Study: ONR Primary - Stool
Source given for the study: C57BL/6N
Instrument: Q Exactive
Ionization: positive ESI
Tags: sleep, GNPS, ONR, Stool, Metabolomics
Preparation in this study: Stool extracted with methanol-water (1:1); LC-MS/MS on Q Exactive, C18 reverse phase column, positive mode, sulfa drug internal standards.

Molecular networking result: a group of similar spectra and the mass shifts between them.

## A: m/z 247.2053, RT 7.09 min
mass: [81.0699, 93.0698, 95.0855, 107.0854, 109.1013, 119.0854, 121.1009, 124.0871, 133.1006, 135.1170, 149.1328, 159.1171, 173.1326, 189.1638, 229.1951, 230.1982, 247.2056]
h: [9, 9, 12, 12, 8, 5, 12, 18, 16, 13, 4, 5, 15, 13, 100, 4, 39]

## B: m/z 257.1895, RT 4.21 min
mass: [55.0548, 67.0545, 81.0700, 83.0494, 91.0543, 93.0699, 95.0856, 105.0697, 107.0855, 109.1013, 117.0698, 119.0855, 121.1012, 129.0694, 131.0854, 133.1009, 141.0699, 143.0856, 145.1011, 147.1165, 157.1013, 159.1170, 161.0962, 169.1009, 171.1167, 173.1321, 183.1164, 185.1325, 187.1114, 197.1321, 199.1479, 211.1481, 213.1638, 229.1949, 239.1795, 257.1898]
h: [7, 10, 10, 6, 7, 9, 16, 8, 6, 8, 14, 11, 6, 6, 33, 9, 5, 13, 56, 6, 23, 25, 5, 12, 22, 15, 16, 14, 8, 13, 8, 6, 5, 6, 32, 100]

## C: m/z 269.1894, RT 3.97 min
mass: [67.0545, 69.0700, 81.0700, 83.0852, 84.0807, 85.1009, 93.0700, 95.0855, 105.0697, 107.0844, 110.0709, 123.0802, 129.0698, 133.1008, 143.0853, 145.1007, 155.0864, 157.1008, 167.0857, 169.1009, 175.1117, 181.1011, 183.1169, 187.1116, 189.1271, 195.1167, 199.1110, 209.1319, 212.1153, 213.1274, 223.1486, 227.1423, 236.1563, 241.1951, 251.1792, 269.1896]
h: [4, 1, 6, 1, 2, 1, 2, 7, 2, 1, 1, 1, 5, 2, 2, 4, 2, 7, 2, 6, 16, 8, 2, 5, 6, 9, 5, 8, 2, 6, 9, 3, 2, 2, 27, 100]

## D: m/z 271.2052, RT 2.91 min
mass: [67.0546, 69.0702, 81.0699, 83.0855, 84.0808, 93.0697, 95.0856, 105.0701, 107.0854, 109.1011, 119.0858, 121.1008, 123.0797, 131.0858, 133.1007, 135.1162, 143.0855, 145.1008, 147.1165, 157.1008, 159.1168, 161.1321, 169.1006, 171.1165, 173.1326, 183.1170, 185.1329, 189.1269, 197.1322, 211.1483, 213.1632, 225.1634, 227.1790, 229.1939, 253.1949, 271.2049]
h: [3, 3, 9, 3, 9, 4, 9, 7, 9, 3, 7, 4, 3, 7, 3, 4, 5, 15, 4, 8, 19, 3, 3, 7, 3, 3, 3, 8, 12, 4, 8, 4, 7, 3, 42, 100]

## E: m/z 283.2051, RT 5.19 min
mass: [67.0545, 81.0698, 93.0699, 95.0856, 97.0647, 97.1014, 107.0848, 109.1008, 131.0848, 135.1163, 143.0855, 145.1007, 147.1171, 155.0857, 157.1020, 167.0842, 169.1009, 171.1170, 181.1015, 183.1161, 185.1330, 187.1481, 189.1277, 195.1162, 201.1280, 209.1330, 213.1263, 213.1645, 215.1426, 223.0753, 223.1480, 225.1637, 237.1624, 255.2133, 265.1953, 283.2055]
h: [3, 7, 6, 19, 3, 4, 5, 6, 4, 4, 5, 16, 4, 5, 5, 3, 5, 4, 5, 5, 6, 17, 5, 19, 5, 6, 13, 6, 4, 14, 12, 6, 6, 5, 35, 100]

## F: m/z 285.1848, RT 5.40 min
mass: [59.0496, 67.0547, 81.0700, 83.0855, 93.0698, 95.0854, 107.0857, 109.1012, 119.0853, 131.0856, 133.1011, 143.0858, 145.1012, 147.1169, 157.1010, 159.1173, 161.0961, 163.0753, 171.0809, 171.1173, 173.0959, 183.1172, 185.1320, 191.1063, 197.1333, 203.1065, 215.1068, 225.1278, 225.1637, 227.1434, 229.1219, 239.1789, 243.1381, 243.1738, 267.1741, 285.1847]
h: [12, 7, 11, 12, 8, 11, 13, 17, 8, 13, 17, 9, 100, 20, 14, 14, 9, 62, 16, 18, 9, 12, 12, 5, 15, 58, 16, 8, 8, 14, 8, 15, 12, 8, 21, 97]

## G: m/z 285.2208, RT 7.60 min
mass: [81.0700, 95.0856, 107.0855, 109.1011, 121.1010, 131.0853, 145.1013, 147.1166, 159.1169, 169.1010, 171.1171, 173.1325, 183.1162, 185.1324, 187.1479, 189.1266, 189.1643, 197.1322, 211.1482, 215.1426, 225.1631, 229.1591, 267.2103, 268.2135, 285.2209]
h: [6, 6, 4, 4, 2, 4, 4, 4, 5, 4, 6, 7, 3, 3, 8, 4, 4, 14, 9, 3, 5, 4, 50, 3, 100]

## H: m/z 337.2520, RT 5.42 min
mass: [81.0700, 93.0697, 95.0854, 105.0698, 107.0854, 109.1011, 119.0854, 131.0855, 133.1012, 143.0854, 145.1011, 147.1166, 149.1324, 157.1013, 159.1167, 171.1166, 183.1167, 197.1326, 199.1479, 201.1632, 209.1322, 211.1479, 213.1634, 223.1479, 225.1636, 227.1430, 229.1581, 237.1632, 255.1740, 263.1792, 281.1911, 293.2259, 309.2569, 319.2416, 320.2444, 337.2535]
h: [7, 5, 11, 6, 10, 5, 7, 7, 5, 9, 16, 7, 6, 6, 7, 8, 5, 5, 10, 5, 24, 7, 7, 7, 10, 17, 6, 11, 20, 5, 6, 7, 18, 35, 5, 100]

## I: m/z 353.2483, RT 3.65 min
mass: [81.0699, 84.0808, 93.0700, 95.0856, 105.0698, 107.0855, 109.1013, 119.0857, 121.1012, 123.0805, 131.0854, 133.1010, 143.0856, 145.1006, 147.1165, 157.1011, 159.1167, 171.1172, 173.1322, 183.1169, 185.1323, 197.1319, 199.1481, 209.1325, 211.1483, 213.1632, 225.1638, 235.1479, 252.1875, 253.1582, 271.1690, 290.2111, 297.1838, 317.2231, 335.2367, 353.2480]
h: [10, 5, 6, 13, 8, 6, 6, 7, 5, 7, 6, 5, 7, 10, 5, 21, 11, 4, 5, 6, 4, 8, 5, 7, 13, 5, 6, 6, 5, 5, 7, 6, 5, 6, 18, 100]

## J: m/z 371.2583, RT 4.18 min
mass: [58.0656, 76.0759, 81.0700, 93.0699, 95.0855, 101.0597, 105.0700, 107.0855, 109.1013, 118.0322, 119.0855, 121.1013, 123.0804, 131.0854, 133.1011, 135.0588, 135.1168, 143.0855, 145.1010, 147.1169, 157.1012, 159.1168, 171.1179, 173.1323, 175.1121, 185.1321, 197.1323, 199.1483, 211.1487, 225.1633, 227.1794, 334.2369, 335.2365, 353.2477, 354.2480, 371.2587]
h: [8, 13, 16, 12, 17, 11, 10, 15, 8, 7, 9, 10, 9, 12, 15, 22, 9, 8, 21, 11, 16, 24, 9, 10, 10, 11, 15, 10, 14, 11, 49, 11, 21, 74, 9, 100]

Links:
G vs D: delta m/z 14.0156, +CH2
D vs B: delta m/z 14.0157, +CH2
H vs D: delta m/z 66.0469, +C5H6
I vs D: delta m/z 82.0432, +C5H6O
J vs D: delta m/z 100.0532, +C5H8O2
D vs C: delta m/z 2.0158, +H2
F vs D: delta m/z 13.9797, +O -H2
G vs E: delta m/z 2.0156, +H2
G vs A: delta m/z 38.0154, +C3H2

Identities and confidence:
D: Neutral formula C19H28O2 ([M+H-H2O]+); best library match Dehydroepiandrosterone, SMILES C1(=O)CCC2C3CC=C4CC(O)CCC4(C)C3CCC12C.
G: The ion is C20H29O+. Estimated probability 1.00.
B: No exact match. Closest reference: Dehydroepiandrosterone, CC12CCC3C(CC=C4CC(O)CCC43C)C1CCC2=O ([M+H-H2O]+ 271.2056), shifted by -14.0157 (-CH2). That gives C18H25O+. The formula is firmer than the structure.
H: The ion is C24H33O+.
I: The ion is best explained as C24H33O2+.
J: The ion is C24H35O3+. Estimated probability 1.00.
C: The ion is C19H25O+.
F: The ion is C19H25O2+.
E: The ion is C20H27O+. Estimated probability 1.00.
A: The ion is C17H27O+.
